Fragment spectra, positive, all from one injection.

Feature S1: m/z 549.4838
main peaks [above 20% of base peak]: [55.054 [C4H7+],57.070 [C4H9+],67.055,69.070 [C5H9+],71.085 [C5H11+],81.069 [C6H9+],83.084 [C6H11+],85.063 [C5H9O+],95.084 [C7H11+],109.099]
other peaks [below 20%]: [57.033 [C3H5O+],59.069,85.099 [C6H13+],94.072,123.115 [C9H15+],155.105 [C9H15O2+],165.157,181.081]
Assignment: Ion C35H65O4+, likely [M+H-H2O]+ of C35H66O5; structure open. Likely class: Glycerolipids. Confidence 0.90. Observed at 39.8 min.

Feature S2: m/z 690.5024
main peaks [above 20% of base peak]: [55.054 [C4H7+],57.069 [C4H9+],69.069 [C5H9+],71.085 [C5H11+],83.085 [C6H11+],95.084 [C7H11+],109.099 [C8H13+],111.115 [C8H15+],121.099,135.116 [C10H15+],239.233 [C16H31O+],280.262 [C18H34NO+],549.483 [C35H65O4+],550.486]
other peaks [below 20%]: [67.053 [C5H7+],81.069 [C6H9+],85.102,123.116 [C9H15+]]
Assignment: [M+H]+ of PE 32:1, C37H72NO8P (rule-based lipid annotation). Observed at 39.7 min.

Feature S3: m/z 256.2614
main peaks [above 20% of base peak]: [57.070 [C4H9+],58.064 [C3H8N+],69.070 [C5H9+],77.039,81.069 [C6H9+],91.053,97.063 [C6H9O+]]
other peaks [below 20%]: [77.075,79.052,81.096,81.105,186.800]
Assignment: Composition C16H34NO+; not identified further. Confidence 0.94. Observed at 39.8 min.

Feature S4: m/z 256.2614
main peaks [above 20% of base peak]: [57.069 [C4H9+],71.085 [C5H11+],88.076 [C4H10NO+],102.090 [C5H12NO+],256.261 [C16H34NO+ (precursor)]]
other peaks [below 20%]: [55.052,56.057,83.088,86.003,103.094,109.064,111.115 [C8H15+],114.062,123.120,143.083,158.152 [C9H20NO+ (C7H14 lost)],159.077,173.172]
Assignment: Ion C16H34NO+, likely [M+H]+ of C16H33NO; structure open. Confidence 0.94. Observed at 39.5 min.

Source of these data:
Organism or sample type: Brachypodium distachyon
Acquired on: 6520 Quadrupole Time-of-Flight LC/MS
Study design: Brachypodium distachyon was grown semihydroponically with or without Pseudomonas fluorescens SBW25 and with or without iron in the watering solution. The growth solution (exometabolome) was analysed to see how iron deprivation and the bacterium change exuded metabolites such as phytosiderophores.
Strain: Bd21 and SBW25
Material: plant growth solution
Title: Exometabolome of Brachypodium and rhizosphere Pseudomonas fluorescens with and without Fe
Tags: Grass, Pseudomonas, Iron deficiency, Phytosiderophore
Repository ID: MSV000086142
